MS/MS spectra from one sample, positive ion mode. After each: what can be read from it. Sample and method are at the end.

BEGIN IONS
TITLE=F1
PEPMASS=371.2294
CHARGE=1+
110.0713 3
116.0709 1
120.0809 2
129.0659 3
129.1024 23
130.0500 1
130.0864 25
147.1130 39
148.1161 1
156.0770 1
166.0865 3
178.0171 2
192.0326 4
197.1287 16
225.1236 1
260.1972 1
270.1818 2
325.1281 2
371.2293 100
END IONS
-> Likely formula C17H30N4O5 ([M+H]+, ion C17H31N4O5+). Likely class: Polypeptides. Confidence 0.96. RT = 37 s.
Chance of each structure for C17H30N4O5 [M+H]+: Pyroglutamylisoleucyllysine, CCC(C)C(NC(=O)C1CCC(=O)N1)C(=O)NC(CCCCN)C(=O)O (0.24) | PyroGlu-Leu-Lys, CC(C)CC(NC(=O)C1CCC(=O)N1)C(=O)NC(CCCCN)C(=O)O (0.18) | none of these (0.58)
Annotated peaks: 110.0713 C5H8N3+ | 120.0809 C8H10N+ | 129.0659 C5H9N2O2+ | 130.0864 C6H12NO2+ | 147.1130 C6H15N2O2+ | 166.0865 C9H12NO2+ | 197.1287 C10H17N2O2+ | 270.1818 C13H24N3O3+ | 371.2293 C17H31N4O5+ (precursor)

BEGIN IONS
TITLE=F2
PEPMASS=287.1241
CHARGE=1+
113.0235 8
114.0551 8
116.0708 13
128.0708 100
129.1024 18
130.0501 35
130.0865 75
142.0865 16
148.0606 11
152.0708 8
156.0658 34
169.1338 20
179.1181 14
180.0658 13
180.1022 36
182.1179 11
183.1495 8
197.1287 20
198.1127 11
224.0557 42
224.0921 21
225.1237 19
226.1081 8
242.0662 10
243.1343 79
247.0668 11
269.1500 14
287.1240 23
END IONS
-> The ion is C12H19N2O6+. Likely class: Carboxylic acids and derivatives. Confidence 0.99. RT = 37 s.
Annotated peaks: 113.0235 C5H5O3+ | 114.0551 C5H8NO2+ | 116.0708 C5H10NO2+ | 128.0708 C6H10NO2+ | 130.0501 C5H8NO3+ | 130.0865 C6H12NO2+ | 142.0865 C7H12NO2+ | 148.0606 C5H10NO4+ | 152.0708 C8H10NO2+ | 156.0658 C7H10NO3+ | 169.1338 C9H17N2O+ | 179.1181 C10H15N2O+ | 180.0658 C9H10NO3+ | 180.1022 C10H14NO2+ | 182.1179 C10H16NO2+ | 197.1287 C10H17N2O2+ (C2H2O4 lost) | 198.1127 C10H16NO3+ (C2H3NO3 lost) | 224.0557 C10H10NO5+ (C2H9NO lost) | 224.0921 C11H14NO4+ (CH5NO2 lost) | 225.1237 C11H17N2O3+ (CH2O3 lost) | 226.1081 C11H16NO4+ (CH3NO2 lost) | 242.0662 C10H12NO6+ (C2H7N lost) | 243.1343 C11H19N2O4+ (CO2 lost) | 287.1240 C12H19N2O6+ (precursor)

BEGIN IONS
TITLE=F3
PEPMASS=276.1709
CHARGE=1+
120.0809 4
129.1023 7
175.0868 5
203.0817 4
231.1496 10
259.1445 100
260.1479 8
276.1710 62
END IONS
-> Likely formula C15H21N3O2 ([M+H]+, ion C15H22N3O2+). Likely class: Carboxylic acids and derivatives. Confidence 0.72. RT = 38 s.
Chance of each structure for C15H21N3O2 [M+H]+: 3-(4-aminobutyl)-6-benzylpiperazine-2,5-dione, NCCCCC1NC(=O)C(Cc2ccccc2)NC1=O (0.39) | none of these (0.61)
Annotated peaks: 120.0809 C8H10N+ | 175.0868 C10H11N2O+ | 203.0817 C11H11N2O2+ (C4H11N lost) | 231.1496 C14H19N2O+ (CH3NO lost) | 259.1445 C15H19N2O2+ (NH3 lost) | 276.1710 C15H22N3O2+ (precursor)

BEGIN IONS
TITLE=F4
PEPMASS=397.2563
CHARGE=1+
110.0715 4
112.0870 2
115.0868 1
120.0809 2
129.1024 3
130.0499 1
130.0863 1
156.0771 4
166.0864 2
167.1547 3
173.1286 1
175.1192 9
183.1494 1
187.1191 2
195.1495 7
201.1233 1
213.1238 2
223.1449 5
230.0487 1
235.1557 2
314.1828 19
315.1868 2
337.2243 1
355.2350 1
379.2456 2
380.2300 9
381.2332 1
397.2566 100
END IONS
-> Likely formula C18H32N6O4 ([M+H]+, ion C18H33N6O4+). Confidence 0.70. RT = 38 s.
Annotated peaks: 110.0715 C5H8N3+ | 112.0870 C5H10N3+ | 115.0868 C5H11N2O+ | 120.0809 C8H10N+ | 130.0499 C5H8NO3+ | 130.0863 C6H12NO2+ | 156.0771 C6H10N3O2+ | 166.0864 C9H12NO2+ | 167.1547 C10H19N2+ | 173.1286 C8H17N2O2+ | 175.1192 C6H15N4O2+ | 183.1494 C10H19N2O+ | 187.1191 C7H15N4O2+ | 195.1495 C11H19N2O+ | 201.1233 C9H17N2O3+ | 213.1238 C10H17N2O3+ | 223.1449 C12H19N2O2+ | 235.1557 C12H19N4O+ | 314.1828 C13H24N5O4+ (C5H9N lost) | 337.2243 C17H29N4O3+ (CH4N2O lost) | 355.2350 C17H31N4O4+ (CH2N2 lost) | 379.2456 C18H31N6O3+ (H2O lost) | 380.2300 C18H30N5O4+ (NH3 lost) | 397.2566 C18H33N6O4+ (precursor)

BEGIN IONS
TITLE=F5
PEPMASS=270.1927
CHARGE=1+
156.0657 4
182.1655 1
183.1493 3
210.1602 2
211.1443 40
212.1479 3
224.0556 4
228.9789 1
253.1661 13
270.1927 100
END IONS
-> Likely formula C12H23N5O2 ([M+H]+, ion C12H24N5O2+). Likely class: Carboxylic acids and derivatives. Confidence 0.99. RT = 41 s.
Chance of each structure for C12H23N5O2 [M+H]+: cyclo(L-Leu-Arg), CC(C)CC1NC(=O)C(CCCNC(=N)N)NC1=O (0.43) | CCC(C)C1NC(=O)C(CCCNC(=N)N)NC1=O (in silico) (0.04) | none of these (0.53)
Annotated peaks: 183.1493 C10H19N2O+ (C2H5N3O lost) | 210.1602 C11H20N3O+ (CH4N2O lost) | 211.1443 C11H19N2O2+ (CH5N3 lost) | 253.1661 C12H21N4O2+ (NH3 lost) | 270.1927 C12H24N5O2+ (precursor)

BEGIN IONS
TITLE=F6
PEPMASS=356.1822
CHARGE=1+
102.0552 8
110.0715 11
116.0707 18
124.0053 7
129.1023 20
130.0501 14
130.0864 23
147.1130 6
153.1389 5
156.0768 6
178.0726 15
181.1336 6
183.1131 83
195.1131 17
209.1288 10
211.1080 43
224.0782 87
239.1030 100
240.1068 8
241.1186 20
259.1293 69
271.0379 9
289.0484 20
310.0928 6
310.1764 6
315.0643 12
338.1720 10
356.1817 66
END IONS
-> Likely formula C16H25N3O6 ([M+H]+, ion C16H26N3O6+). Confidence 0.98. RT = 42 s.
Annotated peaks: 102.0552 C4H8NO2+ | 110.0715 C5H8N3+ | 116.0707 C5H10NO2+ | 130.0501 C5H8NO3+ | 130.0864 C6H12NO2+ | 147.1130 C6H15N2O2+ | 153.1389 C9H17N2+ | 156.0768 C6H10N3O2+ | 181.1336 C10H17N2O+ | 183.1131 C9H15N2O2+ | 195.1131 C10H15N2O2+ | 209.1288 C11H17N2O2+ | 211.1080 C10H15N2O3+ | 239.1030 C11H15N2O4+ | 241.1186 C11H17N2O4+ | 259.1293 C11H19N2O5+ (C5H7NO lost) | 310.1764 C15H24N3O4+ (CH2O2 lost) | 338.1720 C16H24N3O5+ (H2O lost) | 356.1817 C16H26N3O6+ (precursor)

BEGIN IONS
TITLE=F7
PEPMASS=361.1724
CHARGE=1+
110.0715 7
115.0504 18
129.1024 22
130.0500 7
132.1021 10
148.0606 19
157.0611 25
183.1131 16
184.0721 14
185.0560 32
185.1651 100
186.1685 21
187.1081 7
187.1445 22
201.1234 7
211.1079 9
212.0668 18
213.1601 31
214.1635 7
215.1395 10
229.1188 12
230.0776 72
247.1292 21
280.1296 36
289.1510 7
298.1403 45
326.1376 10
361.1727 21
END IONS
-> Likely formula C14H24N4O7 ([M+H]+, ion C14H25N4O7+). Confidence 0.96. RT = 42 s.
Annotated peaks: 110.0715 C5H8N3+ | 115.0504 C4H7N2O2+ | 130.0500 C5H8NO3+ | 132.1021 C6H14NO2+ | 148.0606 C5H10NO4+ | 157.0611 C6H9N2O3+ | 183.1131 C9H15N2O2+ | 184.0721 C7H10N3O3+ | 185.0560 C7H9N2O4+ | 185.1651 C10H21N2O+ | 187.1081 C8H15N2O3+ | 187.1445 C9H19N2O2+ | 201.1234 C9H17N2O3+ | 211.1079 C10H15N2O3+ | 212.0668 C8H10N3O4+ | 213.1601 C11H21N2O2+ | 215.1395 C10H19N2O3+ | 229.1188 C10H17N2O4+ | 230.0776 C8H12N3O5+ | 247.1292 C10H19N2O5+ | 280.1296 C13H18N3O4+ (CH7NO3 lost) | 289.1510 C11H21N4O5+ (C3H4O2 lost) | 298.1403 C13H20N3O5+ (CH5NO2 lost) | 361.1727 C14H25N4O7+ (precursor)

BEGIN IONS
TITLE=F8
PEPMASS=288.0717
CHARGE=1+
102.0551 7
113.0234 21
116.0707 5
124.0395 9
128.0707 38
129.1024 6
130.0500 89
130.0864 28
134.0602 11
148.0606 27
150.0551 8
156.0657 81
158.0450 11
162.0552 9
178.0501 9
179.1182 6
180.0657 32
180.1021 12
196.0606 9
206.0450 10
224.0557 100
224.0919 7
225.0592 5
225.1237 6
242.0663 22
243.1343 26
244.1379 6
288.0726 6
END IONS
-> The ion is C11H14NO8+. Likely class: Carboxylic acids and derivatives. Confidence 1.00. RT = 43 s.
Annotated peaks: 102.0551 C4H8NO2+ | 113.0234 C5H5O3+ | 116.0707 C5H10NO2+ | 124.0395 C6H6NO2+ | 128.0707 C6H10NO2+ | 130.0500 C5H8NO3+ | 134.0602 C8H8NO+ | 148.0606 C5H10NO4+ | 150.0551 C8H8NO2+ | 156.0657 C7H10NO3+ | 158.0450 C6H8NO4+ | 162.0552 C9H8NO2+ | 178.0501 C9H8NO3+ | 180.0657 C9H10NO3+ | 196.0606 C9H10NO4+ (C2H4O4 lost) | 206.0450 C10H8NO4+ (CH6O4 lost) | 224.0557 C10H10NO5+ (CH2O2 + H2O lost) | 242.0663 C10H12NO6+ (CH2O2 lost) | 288.0726 C11H14NO8+ (precursor)

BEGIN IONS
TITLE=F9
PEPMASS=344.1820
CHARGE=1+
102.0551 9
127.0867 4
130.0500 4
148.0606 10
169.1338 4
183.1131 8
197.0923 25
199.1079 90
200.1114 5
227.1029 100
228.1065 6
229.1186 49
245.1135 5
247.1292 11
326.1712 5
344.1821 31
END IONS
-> Likely formula C15H25N3O6 ([M+H]+, ion C15H26N3O6+). Likely class: Carboxylic acids and derivatives. Confidence 1.00. RT = 43 s.
Chance of each structure for C15H25N3O6 [M+H]+: Pro-Glu-Val, CC(C)C(NC(=O)C(CCC(=O)O)NC(=O)C1CCCN1)C(=O)O (0.43) | none of these (0.57)
Annotated peaks: 102.0551 C4H8NO2+ | 127.0867 C6H11N2O+ | 148.0606 C5H10NO4+ | 183.1131 C9H15N2O2+ | 197.0923 C9H13N2O3+ | 199.1079 C9H15N2O3+ | 227.1029 C10H15N2O4+ | 229.1186 C10H17N2O4+ | 245.1135 C10H17N2O5+ (C5H9NO lost) | 247.1292 C10H19N2O5+ (C5H7NO lost) | 326.1712 C15H24N3O5+ (H2O lost) | 344.1821 C15H26N3O6+ (precursor)

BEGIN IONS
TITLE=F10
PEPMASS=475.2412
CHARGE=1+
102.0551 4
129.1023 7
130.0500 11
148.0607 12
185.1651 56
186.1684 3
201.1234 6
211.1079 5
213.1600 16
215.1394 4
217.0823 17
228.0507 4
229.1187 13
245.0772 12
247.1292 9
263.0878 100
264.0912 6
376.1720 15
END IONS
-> Likely formula C20H34N4O9 ([M+H]+, ion C20H35N4O9+). Confidence 0.99. RT = 46 s.
Annotated peaks: 130.0500 C5H8NO3+ | 148.0607 C5H10NO4+ | 185.1651 C10H21N2O+ | 201.1234 C9H17N2O3+ | 211.1079 C10H15N2O3+ | 213.1600 C11H21N2O2+ | 215.1394 C10H19N2O3+ | 217.0823 C8H13N2O5+ | 229.1187 C10H17N2O4+ | 245.0772 C9H13N2O6+ | 247.1292 C10H19N2O5+ | 263.0878 C9H15N2O7+ | 376.1720 C15H26N3O8+ (C5H9NO lost)

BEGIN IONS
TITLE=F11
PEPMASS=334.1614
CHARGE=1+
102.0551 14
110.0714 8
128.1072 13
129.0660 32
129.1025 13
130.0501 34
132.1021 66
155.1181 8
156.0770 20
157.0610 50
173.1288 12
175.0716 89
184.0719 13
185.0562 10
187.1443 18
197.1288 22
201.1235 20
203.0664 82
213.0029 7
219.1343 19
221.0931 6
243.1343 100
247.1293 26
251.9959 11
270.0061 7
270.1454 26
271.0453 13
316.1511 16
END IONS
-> Likely formula C13H23N3O7 ([M+H]+, ion C13H24N3O7+). Confidence 0.99. RT = 48 s.
Annotated peaks: 102.0551 C4H8NO2+ | 110.0714 C5H8N3+ | 128.1072 C7H14NO+ | 129.0660 C5H9N2O2+ | 130.0501 C5H8NO3+ | 132.1021 C6H14NO2+ | 155.1181 C8H15N2O+ | 156.0770 C6H10N3O2+ | 157.0610 C6H9N2O3+ | 173.1288 C8H17N2O2+ | 175.0716 C6H11N2O4+ | 184.0719 C7H10N3O3+ | 185.0562 C7H9N2O4+ | 187.1443 C9H19N2O2+ | 197.1288 C10H17N2O2+ | 201.1235 C9H17N2O3+ | 203.0664 C7H11N2O5+ | 219.1343 C9H19N2O4+ | 221.0931 C11H13N2O3+ | 243.1343 C11H19N2O4+ (C2H5NO3 lost) | 247.1293 C10H19N2O5+ (C3H5NO2 lost) | 270.1454 C12H20N3O4+ (CH2O2 + H2O lost) | 316.1511 C13H22N3O6+ (H2O lost)

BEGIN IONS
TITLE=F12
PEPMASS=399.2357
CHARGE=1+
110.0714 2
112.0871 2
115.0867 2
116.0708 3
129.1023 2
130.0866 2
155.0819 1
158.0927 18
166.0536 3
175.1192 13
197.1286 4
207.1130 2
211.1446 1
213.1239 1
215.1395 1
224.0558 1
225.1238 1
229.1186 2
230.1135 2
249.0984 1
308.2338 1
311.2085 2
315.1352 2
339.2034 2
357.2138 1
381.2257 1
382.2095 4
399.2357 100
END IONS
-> Likely formula C17H30N6O5 ([M+H]+, ion C17H31N6O5+). Confidence 0.95. RT = 49 s.
Annotated peaks: 110.0714 C5H8N3+ | 112.0871 C5H10N3+ | 115.0867 C5H11N2O+ | 116.0708 C5H10NO2+ | 130.0866 C6H12NO2+ | 155.0819 C7H11N2O2+ | 158.0927 C6H12N3O2+ | 166.0536 C11H6N2+• | 175.1192 C6H15N4O2+ | 197.1286 C10H17N2O2+ | 207.1130 C11H15N2O2+ | 211.1446 C11H19N2O2+ | 213.1239 C10H17N2O3+ | 215.1395 C10H19N2O3+ | 224.0558 C10H10NO5+ | 225.1238 C11H17N2O3+ | 229.1186 C10H17N2O4+ | 230.1135 C9H16N3O4+ | 311.2085 C15H27N4O3+ (C2H4N2O2 lost) | 339.2034 C16H27N4O4+ (CH4N2O lost) | 357.2138 C16H29N4O5+ (CH2N2 lost) | 381.2257 C17H29N6O4+ (H2O lost) | 382.2095 C17H28N5O5+ (NH3 lost) | 399.2357 C17H31N6O5+ (precursor)

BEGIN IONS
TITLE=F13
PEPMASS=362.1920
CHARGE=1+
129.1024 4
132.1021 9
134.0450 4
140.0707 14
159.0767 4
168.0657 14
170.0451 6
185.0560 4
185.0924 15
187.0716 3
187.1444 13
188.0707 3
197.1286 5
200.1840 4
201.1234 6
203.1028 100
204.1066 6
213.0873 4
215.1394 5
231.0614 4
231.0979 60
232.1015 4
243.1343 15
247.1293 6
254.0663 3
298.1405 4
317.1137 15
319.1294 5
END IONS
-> Likely formula C15H27N3O7 ([M+H]+, ion C15H28N3O7+). Confidence 0.98. RT = 61 s.
Annotated peaks: 132.1021 C6H14NO2+ | 134.0450 C4H8NO4+ | 140.0707 C7H10NO2+ | 159.0767 C6H11N2O3+ | 168.0657 C8H10NO3+ | 170.0451 C7H8NO4+ | 185.0560 C7H9N2O4+ | 185.0924 C8H13N2O3+ | 187.1444 C9H19N2O2+ | 197.1286 C10H17N2O2+ | 201.1234 C9H17N2O3+ | 203.1028 C8H15N2O4+ | 215.1394 C10H19N2O3+ | 231.0614 C8H11N2O6+ | 231.0979 C9H15N2O5+ | 243.1343 C11H19N2O4+ | 247.1293 C10H19N2O5+

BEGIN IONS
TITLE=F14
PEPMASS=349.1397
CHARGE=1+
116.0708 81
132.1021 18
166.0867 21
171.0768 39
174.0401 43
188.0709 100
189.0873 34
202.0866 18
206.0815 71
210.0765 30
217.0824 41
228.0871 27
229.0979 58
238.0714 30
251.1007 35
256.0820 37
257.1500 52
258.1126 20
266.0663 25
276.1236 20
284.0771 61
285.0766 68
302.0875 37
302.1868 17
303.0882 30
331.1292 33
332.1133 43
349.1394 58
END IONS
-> The ion is C17H21N2O6+. Confidence 0.96. RT = 61 s.
Annotated peaks: 116.0708 C5H10NO2+ | 132.1021 C6H14NO2+ | 166.0867 C9H12NO2+ | 171.0768 C7H11N2O3+ | 174.0401 C6H8NO5+ | 188.0709 C11H10NO2+ | 189.0873 C7H13N2O4+ | 202.0866 C12H12NO2+ | 206.0815 C11H12NO3+ | 210.0765 C10H12NO4+ | 217.0824 C8H13N2O5+ | 228.0871 C10H14NO5+ | 229.0979 C13H13N2O2+ | 238.0714 C11H12NO5+ | 256.0820 C11H14NO6+ (C6H7N lost) | 258.1126 C15H16NO3+ (C2H5NO3 lost) | 266.0663 C12H12NO6+ (C5H9N lost) | 276.1236 C15H18NO4+ (C2H3NO2 lost) | 285.0766 C16H13O5+ (CH8N2O lost) | 331.1292 C17H19N2O5+ (H2O lost) | 332.1133 C17H18NO6+ (NH3 lost) | 349.1394 C17H21N2O6+ (precursor)

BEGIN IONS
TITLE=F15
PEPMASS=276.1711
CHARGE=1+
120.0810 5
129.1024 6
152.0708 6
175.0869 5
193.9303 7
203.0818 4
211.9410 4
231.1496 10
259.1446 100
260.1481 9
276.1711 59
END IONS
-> Likely formula C15H21N3O2 ([M+H]+, ion C15H22N3O2+). Likely class: Carboxylic acids and derivatives. Confidence 0.71. RT = 62 s.
Chance of each structure for C15H21N3O2 [M+H]+: 3-(4-aminobutyl)-6-benzylpiperazine-2,5-dione, NCCCCC1NC(=O)C(Cc2ccccc2)NC1=O (0.39) | none of these (0.61)
Annotated peaks: 120.0810 C8H10N+ | 152.0708 C8H10NO2+ | 175.0869 C10H11N2O+ | 203.0818 C11H11N2O2+ (C4H11N lost) | 231.1496 C14H19N2O+ (CH3NO lost) | 259.1446 C15H19N2O2+ (NH3 lost) | 276.1711 C15H22N3O2+ (precursor)

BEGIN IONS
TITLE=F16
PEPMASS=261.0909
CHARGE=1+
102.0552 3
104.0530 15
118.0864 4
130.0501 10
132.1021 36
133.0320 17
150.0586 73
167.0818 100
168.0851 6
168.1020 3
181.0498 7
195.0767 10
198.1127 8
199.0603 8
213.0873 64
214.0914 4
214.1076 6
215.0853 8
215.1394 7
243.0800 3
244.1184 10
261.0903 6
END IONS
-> Likely formula C10H16N2O4S ([M+H]+, ion C10H17N2O4S+). Likely class: Carboxylic acids and derivatives. Confidence 0.98. RT = 64 s.
Annotated peaks: 104.0530 C4H10NS+ | 118.0864 C5H12NO2+ | 130.0501 C5H8NO3+ | 132.1021 C6H14NO2+ | 133.0320 C5H9O2S+ | 150.0586 C5H12NO2S+ | 167.0818 C8H11N2O2+ (C2H6O2S lost) | 181.0498 C9H9O4+ (CH8N2S lost) | 195.0767 C9H11N2O3+ (CH6OS lost) | 198.1127 C10H16NO3+ (HNOS lost) | 213.0873 C9H13N2O4+ (CH4S lost) | 214.1076 C10H16NO4+ (HNS lost) | 215.0853 C9H15N2O2S+ (CH2O2 lost) | 261.0903 C10H17N2O4S+ (precursor)

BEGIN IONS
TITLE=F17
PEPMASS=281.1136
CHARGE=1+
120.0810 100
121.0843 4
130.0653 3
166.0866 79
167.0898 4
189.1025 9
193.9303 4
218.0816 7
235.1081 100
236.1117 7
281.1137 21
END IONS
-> C13H16N2O5, [M+H]+: Asp-Phe or an isomer (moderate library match). NC(CC(=O)O)C(O)=NC(Cc1ccccc1)C(=O)O. RT = 71 s.
Annotated peaks: 120.0810 C8H10N+ | 130.0653 C9H8N+ | 166.0866 C9H12NO2+ | 235.1081 C12H15N2O3+ (CH2O2 lost) | 281.1137 C13H17N2O5+ (precursor)

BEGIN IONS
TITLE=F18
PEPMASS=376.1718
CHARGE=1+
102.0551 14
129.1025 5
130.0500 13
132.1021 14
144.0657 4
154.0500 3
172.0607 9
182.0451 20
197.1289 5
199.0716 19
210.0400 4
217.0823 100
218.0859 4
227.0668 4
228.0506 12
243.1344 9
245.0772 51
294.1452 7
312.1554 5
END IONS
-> Likely formula C15H25N3O8 ([M+H]+, ion C15H26N3O8+). Confidence 1.00. RT = 76 s.
Annotated peaks: 102.0551 C4H8NO2+ | 130.0500 C5H8NO3+ | 132.1021 C6H14NO2+ | 172.0607 C7H10NO4+ | 182.0451 C8H8NO4+ | 197.1289 C10H17N2O2+ | 199.0716 C8H11N2O4+ | 217.0823 C8H13N2O5+ | 227.0668 C9H11N2O5+ | 228.0506 C9H10NO6+ | 243.1344 C11H19N2O4+ | 245.0772 C9H13N2O6+ | 294.1452 C14H20N3O4+ (CH6O4 lost) | 312.1554 C14H22N3O5+ (CH2O2 + H2O lost)

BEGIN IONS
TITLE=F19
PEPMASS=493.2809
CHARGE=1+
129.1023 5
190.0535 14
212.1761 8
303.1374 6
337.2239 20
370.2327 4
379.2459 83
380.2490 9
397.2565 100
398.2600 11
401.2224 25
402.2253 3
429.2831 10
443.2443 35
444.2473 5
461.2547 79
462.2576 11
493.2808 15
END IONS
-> No annotation. RT = 85 s

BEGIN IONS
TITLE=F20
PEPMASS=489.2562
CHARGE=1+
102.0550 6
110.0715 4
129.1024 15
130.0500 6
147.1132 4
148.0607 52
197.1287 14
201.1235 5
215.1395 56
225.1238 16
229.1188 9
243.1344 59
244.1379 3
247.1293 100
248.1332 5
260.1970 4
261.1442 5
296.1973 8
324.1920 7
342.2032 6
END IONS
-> Likely formula C21H36N4O9 ([M+H]+, ion C21H37N4O9+). Likely class: Polypeptides. Confidence 1.00. RT = 88 s.
Annotated peaks: 102.0550 C4H8NO2+ | 130.0500 C5H8NO3+ | 147.1132 C6H15N2O2+ | 148.0607 C5H10NO4+ | 197.1287 C10H17N2O2+ | 201.1235 C9H17N2O3+ | 215.1395 C10H19N2O3+ | 225.1238 C11H17N2O3+ | 229.1188 C10H17N2O4+ | 243.1344 C11H19N2O4+ | 247.1293 C10H19N2O5+ | 261.1442 C11H21N2O5+ | 296.1973 C15H26N3O3+ | 324.1920 C16H26N3O4+ | 342.2032 C16H28N3O5+

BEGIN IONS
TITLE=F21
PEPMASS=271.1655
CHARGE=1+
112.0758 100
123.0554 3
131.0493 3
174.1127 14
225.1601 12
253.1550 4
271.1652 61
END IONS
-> Likely formula C13H22N2O4 ([M+H]+, ion C13H23N2O4+). Likely class: Carboxylic acids and derivatives. Confidence 0.98. RT = 88 s.
Annotated peaks: 112.0758 C6H10NO+ | 174.1127 C8H16NO3+ (C5H7NO lost) | 225.1601 C12H21N2O2+ (CH2O2 lost) | 253.1550 C13H21N2O3+ (H2O lost) | 271.1652 C13H23N2O4+ (precursor)

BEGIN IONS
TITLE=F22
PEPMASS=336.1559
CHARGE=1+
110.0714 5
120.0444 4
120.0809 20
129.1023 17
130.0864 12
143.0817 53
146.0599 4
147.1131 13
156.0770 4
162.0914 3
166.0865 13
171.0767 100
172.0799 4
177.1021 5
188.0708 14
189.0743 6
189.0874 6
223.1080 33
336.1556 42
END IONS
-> The ion is C16H22N3O5+. Likely class: Carboxylic acids and derivatives. Confidence 1.00. RT = 89 s.
Annotated peaks: 110.0714 C5H8N3+ | 120.0809 C8H10N+ | 130.0864 C6H12NO2+ | 143.0817 C6H11N2O2+ | 146.0599 C9H8NO+ | 147.1131 C6H15N2O2+ | 166.0865 C9H12NO2+ | 171.0767 C7H11N2O3+ | 177.1021 C10H13N2O+ | 188.0708 C11H10NO2+ | 189.0874 C7H13N2O4+ | 223.1080 C11H15N2O3+ | 336.1556 C16H22N3O5+ (precursor)

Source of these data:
Organism or sample type: Streptomyces sp. BK038
Mass spectrometer: Q Exactive
Extract: methanol-water (1:1)
Strain: Streptomyces sp. BK038
Medium: R2A
Material: culture supernatant
Method: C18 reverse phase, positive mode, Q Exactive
Title: Populus trees 153 microbial isolates
